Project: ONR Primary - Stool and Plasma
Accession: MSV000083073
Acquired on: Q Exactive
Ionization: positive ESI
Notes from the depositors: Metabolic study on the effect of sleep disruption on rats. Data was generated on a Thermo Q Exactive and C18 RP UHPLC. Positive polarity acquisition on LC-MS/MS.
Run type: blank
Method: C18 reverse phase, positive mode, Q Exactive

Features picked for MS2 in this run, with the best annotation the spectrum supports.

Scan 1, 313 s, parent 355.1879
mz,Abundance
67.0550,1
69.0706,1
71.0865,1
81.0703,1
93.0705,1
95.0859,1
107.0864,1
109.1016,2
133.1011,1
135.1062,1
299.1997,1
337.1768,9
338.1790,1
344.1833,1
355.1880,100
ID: Ion C20H28NaO4+, likely [M+Na]+ of C20H28O4; structure open. Class: Prenol lipids.
Peak formulas, by exact mass: 67.0550 C5H7+; 69.0706 C5H9+; 71.0865 C5H11+; 81.0703 C6H9+; 93.0705 C7H9+; 95.0859 C7H11+; 107.0864 C8H11+; 109.1016 C8H13+; 133.1011 C10H13+; 337.1768 C20H26NaO3+ (H2O lost); 355.1880 C20H28NaO4+ (precursor)

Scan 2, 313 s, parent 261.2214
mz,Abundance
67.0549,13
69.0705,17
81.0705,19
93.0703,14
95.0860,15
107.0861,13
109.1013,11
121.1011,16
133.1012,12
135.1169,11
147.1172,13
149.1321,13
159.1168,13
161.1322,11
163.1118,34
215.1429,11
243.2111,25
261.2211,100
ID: The ion is C18H29O+.
Peak formulas, by exact mass: 67.0549 C5H7+; 69.0705 C5H9+; 81.0705 C6H9+; 93.0703 C7H9+; 95.0860 C7H11+; 107.0861 C8H11+; 109.1013 C8H13+; 121.1011 C9H13+; 133.1012 C10H13+; 135.1169 C10H15+; 147.1172 C11H15+; 149.1321 C11H17+; 159.1168 C12H15+; 161.1322 C12H17+; 163.1118 C11H15O+ (C7H14 lost); 243.2111 C18H27+ (H2O lost); 261.2211 C18H29O+ (precursor)

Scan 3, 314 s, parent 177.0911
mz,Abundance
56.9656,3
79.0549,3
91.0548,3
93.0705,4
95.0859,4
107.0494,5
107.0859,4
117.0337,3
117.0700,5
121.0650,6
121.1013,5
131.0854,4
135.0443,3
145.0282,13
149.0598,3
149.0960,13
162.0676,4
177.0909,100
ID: The ion is C11H13O2+.
Peak formulas, by exact mass: 79.0549 C6H7+ (C5H6O2 lost); 91.0548 C7H7+ (C4H6O2 lost); 93.0705 C7H9+ (C4H4O2 lost); 95.0859 C7H11+ (C4H2O2 lost); 107.0494 C7H7O+ (C4H6O lost); 107.0859 C8H11+ (C3H2O2 lost); 117.0337 C8H5O+ (C3H8O lost); 117.0700 C9H9+ (C2H4O2 lost); 121.0650 C8H9O+ (C3H4O lost); 121.1013 C9H13+ (C2O2 lost); 131.0854 C10H11+ (CH2O2 lost); 135.0443 C8H7O2+ (C3H6 lost); 149.0598 C9H9O2+ (C2H4 lost); 149.0960 C10H13O+ (CO lost); 162.0676 C10H10O2+•; 177.0909 C11H13O2+ (precursor)

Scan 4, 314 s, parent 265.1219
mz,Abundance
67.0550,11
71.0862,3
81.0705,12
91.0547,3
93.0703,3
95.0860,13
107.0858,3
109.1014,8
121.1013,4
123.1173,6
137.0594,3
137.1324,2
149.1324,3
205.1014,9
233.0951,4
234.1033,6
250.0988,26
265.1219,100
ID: The ion is C18H17O2+.
Peak formulas, by exact mass: 67.0550 C5H7+; 81.0705 C6H9+; 91.0547 C7H7+; 93.0703 C7H9+; 95.0860 C7H11+; 107.0858 C8H11+; 137.0594 C8H9O2+; 205.1014 C16H13+ (C2H4O2 lost); 234.1033 C17H14O+•; 250.0988 C17H14O2+•; 265.1219 C18H17O2+ (precursor)

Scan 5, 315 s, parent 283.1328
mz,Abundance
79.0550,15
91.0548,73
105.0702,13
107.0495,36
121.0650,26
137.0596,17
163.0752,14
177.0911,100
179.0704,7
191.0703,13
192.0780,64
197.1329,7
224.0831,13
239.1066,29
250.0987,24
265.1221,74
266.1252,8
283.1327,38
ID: The ion is C18H19O3+.
Peak formulas, by exact mass: 79.0550 C6H7+; 91.0548 C7H7+; 105.0702 C8H9+; 107.0495 C7H7O+; 121.0650 C8H9O+; 137.0596 C8H9O2+; 163.0752 C10H11O2+; 177.0911 C11H13O2+; 179.0704 C10H11O3+; 191.0703 C11H11O3+ (C7H8 lost); 192.0780 C11H12O3+•; 197.1329 C15H17+ (C3H2O3 lost); 224.0831 C15H12O2+•; 239.1066 C16H15O2+ (C2H4O lost); 250.0987 C17H14O2+•; 265.1221 C18H17O2+ (H2O lost); 283.1327 C18H19O3+ (precursor)

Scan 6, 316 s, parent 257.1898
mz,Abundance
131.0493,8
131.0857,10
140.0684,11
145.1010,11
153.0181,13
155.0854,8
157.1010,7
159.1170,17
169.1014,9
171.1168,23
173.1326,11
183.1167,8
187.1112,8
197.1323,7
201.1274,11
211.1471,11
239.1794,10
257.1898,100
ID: The ion is C18H25O+.
Peak formulas, by exact mass: 131.0493 C9H7O+; 131.0857 C10H11+; 145.1010 C11H13+; 155.0854 C12H11+; 157.1010 C12H13+; 159.1170 C12H15+ (C6H10O lost); 169.1014 C13H13+ (C5H12O lost); 171.1168 C13H15+ (C5H10O lost); 173.1326 C13H17+ (C5H8O lost); 183.1167 C14H15+ (C4H10O lost); 187.1112 C13H15O+ (C5H10 lost); 197.1323 C15H17+ (C3H8O lost); 201.1274 C14H17O+ (C4H8 lost); 239.1794 C18H23+ (H2O lost); 257.1898 C18H25O+ (precursor)

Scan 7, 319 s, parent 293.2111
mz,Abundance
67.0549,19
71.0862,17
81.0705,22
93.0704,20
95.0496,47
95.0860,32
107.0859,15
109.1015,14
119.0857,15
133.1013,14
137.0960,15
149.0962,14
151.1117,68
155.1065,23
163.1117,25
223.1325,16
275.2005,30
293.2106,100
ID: The ion is C18H29O3+.
Peak formulas, by exact mass: 67.0549 C5H7+; 71.0862 C5H11+; 81.0705 C6H9+; 93.0704 C7H9+; 95.0496 C6H7O+; 95.0860 C7H11+; 107.0859 C8H11+; 109.1015 C8H13+; 119.0857 C9H11+; 133.1013 C10H13+; 137.0960 C9H13O+; 149.0962 C10H13O+; 151.1117 C10H15O+; 155.1065 C9H15O2+; 163.1117 C11H15O+; 223.1325 C13H19O3+ (C5H10 lost); 275.2005 C18H27O2+ (H2O lost); 293.2106 C18H29O3+ (precursor)

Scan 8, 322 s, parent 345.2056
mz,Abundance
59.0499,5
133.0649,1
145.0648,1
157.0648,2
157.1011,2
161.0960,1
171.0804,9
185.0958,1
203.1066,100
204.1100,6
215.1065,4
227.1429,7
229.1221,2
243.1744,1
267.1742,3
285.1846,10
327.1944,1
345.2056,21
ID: Ion C21H29O4+, likely [M+H]+ of C21H28O4; structure open. Class: Prenol lipids.
Candidates for C21H28O4 [M+H]+, with the chance of each: Methyl 15-hydroxy-7-oxodehydroabietate, COC(=O)C1(C)CCCC2(C)c3ccc(C(C)(C)O)cc3C(=O)CC12: 38%; COC(=O)C1(C)CCCC2(C)c3cc(OC)c(C(C)=O)cc3CCC12: 27%; COC(=O)C1(C)CCCC2(C)c3cc(O)c(C(C)C)cc3C(=O)CC12: 5%; none of these: 30%
Peak formulas, by exact mass: 59.0499 C3H7O+; 171.0804 C12H11O+; 203.1066 C13H15O2+; 215.1065 C14H15O2+; 227.1429 C16H19O+; 285.1846 C19H25O2+ (C2H4O2 lost); 345.2056 C21H29O4+ (precursor)

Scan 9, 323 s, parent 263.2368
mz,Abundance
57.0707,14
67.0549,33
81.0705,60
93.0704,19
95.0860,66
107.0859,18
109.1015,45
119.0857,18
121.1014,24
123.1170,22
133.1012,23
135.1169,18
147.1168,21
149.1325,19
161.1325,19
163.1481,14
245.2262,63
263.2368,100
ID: The ion is C18H31O+. Class: Fatty Acyls.
Peak formulas, by exact mass: 57.0707 C4H9+; 67.0549 C5H7+; 81.0705 C6H9+; 93.0704 C7H9+; 95.0860 C7H11+; 107.0859 C8H11+; 109.1015 C8H13+; 119.0857 C9H11+; 121.1014 C9H13+; 123.1170 C9H15+; 133.1012 C10H13+; 135.1169 C10H15+; 147.1168 C11H15+; 149.1325 C11H17+; 161.1325 C12H17+; 163.1481 C12H19+; 245.2262 C18H29+ (H2O lost); 263.2368 C18H31O+ (precursor)

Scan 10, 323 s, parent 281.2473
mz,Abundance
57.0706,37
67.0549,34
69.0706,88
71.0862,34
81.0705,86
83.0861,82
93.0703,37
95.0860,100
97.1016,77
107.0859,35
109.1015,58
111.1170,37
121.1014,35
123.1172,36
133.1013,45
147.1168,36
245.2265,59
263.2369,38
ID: The ion is C18H33O2+. Class: Fatty Acyls.
Peak formulas, by exact mass: 57.0706 C4H9+; 67.0549 C5H7+; 69.0706 C5H9+; 71.0862 C5H11+; 81.0705 C6H9+; 83.0861 C6H11+; 93.0703 C7H9+; 95.0860 C7H11+; 97.1016 C7H13+; 107.0859 C8H11+; 109.1015 C8H13+; 111.1170 C8H15+; 121.1014 C9H13+; 123.1172 C9H15+; 133.1013 C10H13+; 147.1168 C11H15+; 245.2265 C18H29+ (2 H2O lost); 263.2369 C18H31O+ (H2O lost)

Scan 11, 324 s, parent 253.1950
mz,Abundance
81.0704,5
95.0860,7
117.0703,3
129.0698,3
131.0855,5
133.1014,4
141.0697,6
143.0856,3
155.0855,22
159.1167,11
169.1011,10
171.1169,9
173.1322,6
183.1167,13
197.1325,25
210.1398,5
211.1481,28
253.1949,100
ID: The ion is C19H25+. May be an in-source fragment.
Peak formulas, by exact mass: 81.0704 C6H9+; 95.0860 C7H11+; 117.0703 C9H9+; 129.0698 C10H9+; 131.0855 C10H11+; 133.1014 C10H13+; 141.0697 C11H9+; 143.0856 C11H11+; 155.0855 C12H11+ (C7H14 lost); 159.1167 C12H15+ (C7H10 lost); 169.1011 C13H13+ (C6H12 lost); 171.1169 C13H15+ (C6H10 lost); 173.1322 C13H17+ (C6H8 lost); 183.1167 C14H15+ (C5H10 lost); 197.1325 C15H17+ (C4H8 lost); 210.1398 C16H18+•; 211.1481 C16H19+ (C3H6 lost); 253.1949 C19H25+ (precursor)

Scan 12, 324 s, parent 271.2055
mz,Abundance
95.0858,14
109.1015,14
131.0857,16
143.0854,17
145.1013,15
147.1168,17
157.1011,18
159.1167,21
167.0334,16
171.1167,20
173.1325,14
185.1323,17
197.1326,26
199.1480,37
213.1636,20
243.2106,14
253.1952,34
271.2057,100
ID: The ion is C19H27O+. Class: Steroids and steroid derivatives.
Peak formulas, by exact mass: 95.0858 C7H11+; 109.1015 C8H13+; 131.0857 C10H11+; 143.0854 C11H11+; 145.1013 C11H13+; 147.1168 C11H15+; 157.1011 C12H13+; 159.1167 C12H15+; 171.1167 C13H15+; 173.1325 C13H17+ (C6H10O lost); 185.1323 C14H17+ (C5H10O lost); 197.1326 C15H17+ (C4H10O lost); 199.1480 C15H19+ (C4H8O lost); 213.1636 C16H21+ (C3H6O lost); 243.2106 C18H27+ (CO lost); 253.1952 C19H25+ (H2O lost); 271.2057 C19H27O+ (precursor)

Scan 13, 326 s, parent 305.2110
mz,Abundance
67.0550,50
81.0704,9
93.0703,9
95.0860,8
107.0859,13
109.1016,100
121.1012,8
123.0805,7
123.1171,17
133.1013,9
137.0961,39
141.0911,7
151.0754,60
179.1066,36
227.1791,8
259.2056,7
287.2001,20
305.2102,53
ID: The ion is C19H29O3+.
Peak formulas, by exact mass: 67.0550 C5H7+; 81.0704 C6H9+; 93.0703 C7H9+; 95.0860 C7H11+; 107.0859 C8H11+; 109.1016 C8H13+; 121.1012 C9H13+; 123.0805 C8H11O+; 123.1171 C9H15+; 133.1013 C10H13+; 137.0961 C9H13O+; 141.0911 C8H13O2+; 151.0754 C9H11O2+; 179.1066 C11H15O2+; 227.1791 C17H23+ (C2H6O3 lost); 259.2056 C18H27O+ (CH2O2 lost); 287.2001 C19H27O2+ (H2O lost); 305.2102 C19H29O3+ (precursor)

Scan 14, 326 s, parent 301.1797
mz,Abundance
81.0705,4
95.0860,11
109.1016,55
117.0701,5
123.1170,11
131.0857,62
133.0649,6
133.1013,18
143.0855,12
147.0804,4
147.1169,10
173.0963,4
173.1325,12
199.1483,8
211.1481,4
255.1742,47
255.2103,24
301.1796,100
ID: The ion is C19H25O3+. Class: Prenol lipids.
Peak formulas, by exact mass: 81.0705 C6H9+; 95.0860 C7H11+; 109.1016 C8H13+; 117.0701 C9H9+; 123.1170 C9H15+; 131.0857 C10H11+; 133.0649 C9H9O+; 133.1013 C10H13+; 143.0855 C11H11+; 147.0804 C10H11O+; 147.1169 C11H15+; 173.0963 C12H13O+; 173.1325 C13H17+; 199.1483 C15H19+; 211.1481 C16H19+ (C3H6O3 lost); 255.1742 C18H23O+ (CH2O2 lost); 301.1796 C19H25O3+ (precursor)

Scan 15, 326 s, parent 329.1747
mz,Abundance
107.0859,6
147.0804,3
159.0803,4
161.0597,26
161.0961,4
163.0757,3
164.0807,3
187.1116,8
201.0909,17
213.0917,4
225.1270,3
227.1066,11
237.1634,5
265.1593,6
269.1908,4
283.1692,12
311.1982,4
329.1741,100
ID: The ion is C20H25O4+.
Peak formulas, by exact mass: 107.0859 C8H11+; 147.0804 C10H11O+; 159.0803 C11H11O+; 161.0597 C10H9O2+; 161.0961 C11H13O+; 163.0757 C10H11O2+; 187.1116 C13H15O+; 201.0909 C13H13O2+; 213.0917 C14H13O2+; 225.1270 C16H17O+; 227.1066 C15H15O2+; 237.1634 C18H21+ (C2H4O4 lost); 265.1593 C19H21O+ (CH2O2 + H2O lost); 283.1692 C19H23O2+ (CH2O2 lost); 329.1741 C20H25O4+ (precursor)

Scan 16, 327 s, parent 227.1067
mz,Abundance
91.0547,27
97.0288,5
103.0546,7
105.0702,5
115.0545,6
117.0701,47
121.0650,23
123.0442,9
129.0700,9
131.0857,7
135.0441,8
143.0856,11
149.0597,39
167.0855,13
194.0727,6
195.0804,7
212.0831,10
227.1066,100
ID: The ion is C15H15O2+. Class: Stilbenes.
Peak formulas, by exact mass: 91.0547 C7H7+; 97.0288 C5H5O2+; 103.0546 C8H7+; 105.0702 C8H9+; 115.0545 C9H7+; 117.0701 C9H9+; 121.0650 C8H9O+; 123.0442 C7H7O2+; 129.0700 C10H9+ (C5H6O2 lost); 131.0857 C10H11+ (C5H4O2 lost); 135.0441 C8H7O2+ (C7H8 lost); 143.0856 C11H11+ (C4H4O2 lost); 149.0597 C9H9O2+ (C6H6 lost); 167.0855 C13H11+ (C2H4O2 lost); 194.0727 C14H10O+•; 195.0804 C14H11O+ (CH4O lost); 212.0831 C14H12O2+•; 227.1066 C15H15O2+ (precursor)

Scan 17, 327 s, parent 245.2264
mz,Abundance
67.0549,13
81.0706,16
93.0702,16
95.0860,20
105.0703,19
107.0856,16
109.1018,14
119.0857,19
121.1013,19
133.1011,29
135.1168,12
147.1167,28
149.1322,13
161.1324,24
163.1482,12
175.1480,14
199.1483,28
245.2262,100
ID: The ion is C18H29+.
Candidates for C18H30O [M+H-H2O]+, with the chance of each: octadeca-7,9,12,15-tetraen-6-ol, CCC=CCC=CCC=CC=CC(O)CCCCC: 30%; octadeca-6,10,12,15-tetraen-9-ol, CCC=CCC=CC=CC(O)CC=CCCCCC: 19%; octadeca-4,6,9,12-tetraen-3-ol, CCCCCC=CCC=CCC=CC=CC(O)CC: 8%; octadeca-3,5,9,12-tetraen-7-ol, CCC=CC=CC(O)CC=CCC=CCCCCC: 4%; none of these: 39%
Peak formulas, by exact mass: 67.0549 C5H7+; 81.0706 C6H9+; 93.0702 C7H9+; 95.0860 C7H11+; 105.0703 C8H9+; 107.0856 C8H11+; 109.1018 C8H13+; 119.0857 C9H11+; 121.1013 C9H13+; 133.1011 C10H13+; 135.1168 C10H15+; 147.1167 C11H15+ (C7H14 lost); 149.1322 C11H17+ (C7H12 lost); 161.1324 C12H17+ (C6H12 lost); 163.1482 C12H19+ (C6H10 lost); 175.1480 C13H19+ (C5H10 lost); 245.2262 C18H29+ (precursor)

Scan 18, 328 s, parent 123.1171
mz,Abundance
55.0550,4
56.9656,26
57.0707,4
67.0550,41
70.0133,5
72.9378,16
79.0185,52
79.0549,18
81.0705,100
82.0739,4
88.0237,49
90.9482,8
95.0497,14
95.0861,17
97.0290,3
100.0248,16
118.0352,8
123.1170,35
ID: The ion is C9H15+.
Peak formulas, by exact mass: 55.0550 C4H7+ (C5H8 lost); 67.0550 C5H7+ (C4H8 lost); 79.0549 C6H7+ (C3H8 lost); 81.0705 C6H9+ (C3H6 lost); 95.0861 C7H11+ (C2H4 lost); 123.1170 C9H15+ (precursor)

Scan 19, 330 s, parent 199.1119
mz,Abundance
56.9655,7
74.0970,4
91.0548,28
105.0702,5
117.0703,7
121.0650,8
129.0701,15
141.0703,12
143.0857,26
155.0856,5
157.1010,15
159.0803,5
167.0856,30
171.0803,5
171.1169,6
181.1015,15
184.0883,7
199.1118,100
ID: The ion is C14H15O+.
Peak formulas, by exact mass: 91.0548 C7H7+; 105.0702 C8H9+ (C6H6O lost); 117.0703 C9H9+ (C5H6O lost); 121.0650 C8H9O+ (C6H6 lost); 129.0701 C10H9+ (C4H6O lost); 141.0703 C11H9+ (C3H6O lost); 143.0857 C11H11+ (C3H4O lost); 155.0856 C12H11+ (C2H4O lost); 157.1010 C12H13+ (C2H2O lost); 159.0803 C11H11O+ (C3H4 lost); 167.0856 C13H11+ (CH4O lost); 171.0803 C12H11O+ (C2H4 lost); 171.1169 C13H15+ (CO lost); 181.1015 C14H13+ (H2O lost); 184.0883 C13H12O+•; 199.1118 C14H15O+ (precursor)

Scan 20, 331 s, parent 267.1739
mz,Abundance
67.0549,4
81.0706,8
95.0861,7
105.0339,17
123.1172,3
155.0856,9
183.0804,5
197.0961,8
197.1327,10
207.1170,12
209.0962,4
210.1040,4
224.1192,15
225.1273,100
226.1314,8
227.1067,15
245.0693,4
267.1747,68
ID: The ion is C19H23O+.
Peak formulas, by exact mass: 81.0706 C6H9+; 95.0861 C7H11+; 105.0339 C7H5O+; 155.0856 C12H11+; 183.0804 C13H11O+ (C6H12 lost); 197.0961 C14H13O+ (C5H10 lost); 197.1327 C15H17+ (C4H6O lost); 207.1170 C16H15+ (C3H8O lost); 224.1192 C16H16O+•; 225.1273 C16H17O+ (C3H6 lost); 267.1747 C19H23O+ (precursor)

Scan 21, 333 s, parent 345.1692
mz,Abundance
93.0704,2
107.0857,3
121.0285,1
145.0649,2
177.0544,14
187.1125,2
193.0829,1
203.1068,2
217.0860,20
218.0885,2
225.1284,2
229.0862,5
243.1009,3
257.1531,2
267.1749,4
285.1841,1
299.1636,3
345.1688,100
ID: Ion C20H25O5+, likely [M+H]+ of C20H24O5; structure open. Class: Prenol lipids.
Peak formulas, by exact mass: 93.0704 C7H9+; 107.0857 C8H11+; 121.0285 C7H5O2+; 145.0649 C10H9O+; 177.0544 C10H9O3+; 187.1125 C13H15O+; 203.1068 C13H15O2+; 217.0860 C13H13O3+; 225.1284 C16H17O+; 229.0862 C14H13O3+; 257.1531 C17H21O2+ (C3H4O3 lost); 267.1749 C19H23O+ (CH2O4 lost); 345.1688 C20H25O5+ (precursor)

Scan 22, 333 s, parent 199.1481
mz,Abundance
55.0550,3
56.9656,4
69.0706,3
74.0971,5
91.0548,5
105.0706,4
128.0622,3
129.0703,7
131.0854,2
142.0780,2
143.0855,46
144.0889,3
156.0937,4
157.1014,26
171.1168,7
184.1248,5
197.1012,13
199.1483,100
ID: The ion is C15H19+.
Peak formulas, by exact mass: 55.0550 C4H7+; 69.0706 C5H9+; 91.0548 C7H7+; 105.0706 C8H9+ (C7H10 lost); 129.0703 C10H9+ (C5H10 lost); 131.0854 C10H11+ (C5H8 lost); 143.0855 C11H11+ (C4H8 lost); 157.1014 C12H13+ (C3H6 lost); 171.1168 C13H15+ (C2H4 lost); 184.1248 C14H16+•; 199.1483 C15H19+ (precursor)

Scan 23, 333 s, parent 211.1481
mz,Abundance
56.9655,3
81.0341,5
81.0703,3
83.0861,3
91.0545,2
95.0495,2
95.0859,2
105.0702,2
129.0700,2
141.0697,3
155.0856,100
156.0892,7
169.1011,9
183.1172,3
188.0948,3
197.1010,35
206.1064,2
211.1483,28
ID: The ion is C16H19+.
Peak formulas, by exact mass: 155.0856 C12H11+ (C4H8 lost); 169.1011 C13H13+ (C3H6 lost); 211.1483 C16H19+ (precursor)

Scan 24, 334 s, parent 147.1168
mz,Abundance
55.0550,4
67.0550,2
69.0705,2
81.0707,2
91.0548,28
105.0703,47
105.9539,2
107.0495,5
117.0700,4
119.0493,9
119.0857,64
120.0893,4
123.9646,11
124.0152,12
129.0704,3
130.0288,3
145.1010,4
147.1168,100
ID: The ion is C11H15+.
Peak formulas, by exact mass: 55.0550 C4H7+ (C7H8 lost); 91.0548 C7H7+ (C4H8 lost); 105.0703 C8H9+ (C3H6 lost); 117.0700 C9H9+ (C2H6 lost); 119.0857 C9H11+ (C2H4 lost); 147.1168 C11H15+ (precursor)

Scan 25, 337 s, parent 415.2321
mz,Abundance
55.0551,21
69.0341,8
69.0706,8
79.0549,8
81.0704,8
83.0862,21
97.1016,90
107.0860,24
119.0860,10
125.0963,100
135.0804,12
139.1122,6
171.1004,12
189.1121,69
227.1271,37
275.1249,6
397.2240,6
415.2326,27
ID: The ion is C21H35O8+.
Peak formulas, by exact mass: 55.0551 C4H7+; 69.0341 C4H5O+; 69.0706 C5H9+; 79.0549 C6H7+; 81.0704 C6H9+; 83.0862 C6H11+; 97.1016 C7H13+; 107.0860 C8H11+; 119.0860 C9H11+; 125.0963 C8H13O+; 135.0804 C9H11O+; 139.1122 C9H15O+; 189.1121 C9H17O4+; 397.2240 C21H33O7+ (H2O lost); 415.2326 C21H35O8+ (precursor)

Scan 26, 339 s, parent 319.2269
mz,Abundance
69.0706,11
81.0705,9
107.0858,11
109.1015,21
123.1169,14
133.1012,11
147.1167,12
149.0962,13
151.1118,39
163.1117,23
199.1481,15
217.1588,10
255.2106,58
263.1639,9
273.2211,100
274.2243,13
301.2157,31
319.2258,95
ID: The ion is C20H31O3+. Class: Prenol lipids.
Peak formulas, by exact mass: 69.0706 C5H9+; 81.0705 C6H9+; 107.0858 C8H11+; 109.1015 C8H13+; 123.1169 C9H15+; 133.1012 C10H13+; 147.1167 C11H15+; 149.0962 C10H13O+; 151.1118 C10H15O+; 163.1117 C11H15O+; 199.1481 C15H19+; 217.1588 C15H21O+; 255.2106 C19H27+ (CH2O2 + H2O lost); 263.1639 C16H23O3+ (C4H8 lost); 273.2211 C19H29O+ (CH2O2 lost); 301.2157 C20H29O2+ (H2O lost); 319.2258 C20H31O3+ (precursor)

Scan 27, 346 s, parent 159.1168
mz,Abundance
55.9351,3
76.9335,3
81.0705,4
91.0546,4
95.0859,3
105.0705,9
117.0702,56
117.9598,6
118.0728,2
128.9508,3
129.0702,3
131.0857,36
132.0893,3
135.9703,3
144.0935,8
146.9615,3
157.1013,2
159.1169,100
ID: The ion is C12H15+.
Peak formulas, by exact mass: 81.0705 C6H9+ (C6H6 lost); 91.0546 C7H7+ (C5H8 lost); 95.0859 C7H11+ (C5H4 lost); 105.0705 C8H9+ (C4H6 lost); 117.0702 C9H9+ (C3H6 lost); 129.0702 C10H9+ (C2H6 lost); 131.0857 C10H11+ (C2H4 lost); 144.0935 C11H12+•; 159.1169 C12H15+ (precursor)

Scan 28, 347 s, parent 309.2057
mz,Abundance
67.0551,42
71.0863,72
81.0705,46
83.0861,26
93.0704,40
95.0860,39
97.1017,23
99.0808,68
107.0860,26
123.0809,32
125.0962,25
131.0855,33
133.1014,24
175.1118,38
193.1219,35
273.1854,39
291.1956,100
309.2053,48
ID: The ion is C18H29O4+.
Peak formulas, by exact mass: 67.0551 C5H7+; 71.0863 C5H11+; 81.0705 C6H9+; 83.0861 C6H11+; 93.0704 C7H9+; 95.0860 C7H11+; 97.1017 C7H13+; 99.0808 C6H11O+; 107.0860 C8H11+; 123.0809 C8H11O+; 125.0962 C8H13O+; 131.0855 C10H11+; 133.1014 C10H13+; 175.1118 C12H15O+; 193.1219 C12H17O2+; 273.1854 C18H25O2+ (2 H2O lost); 291.1956 C18H27O3+ (H2O lost); 309.2053 C18H29O4+ (precursor)

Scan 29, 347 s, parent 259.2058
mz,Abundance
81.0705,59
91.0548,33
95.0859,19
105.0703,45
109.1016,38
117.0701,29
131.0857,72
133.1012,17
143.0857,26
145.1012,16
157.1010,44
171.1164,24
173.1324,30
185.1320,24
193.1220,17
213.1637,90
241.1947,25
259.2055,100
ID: The ion is C18H27O+. Class: Fatty Acyls.
Peak formulas, by exact mass: 81.0705 C6H9+; 91.0548 C7H7+; 95.0859 C7H11+; 105.0703 C8H9+; 109.1016 C8H13+; 117.0701 C9H9+; 131.0857 C10H11+; 133.1012 C10H13+; 143.0857 C11H11+; 145.1012 C11H13+; 157.1010 C12H13+; 171.1164 C13H15+ (C5H12O lost); 173.1324 C13H17+ (C5H10O lost); 185.1320 C14H17+ (C4H10O lost); 213.1637 C16H21+ (C2H6O lost); 241.1947 C18H25+ (H2O lost); 259.2055 C18H27O+ (precursor)
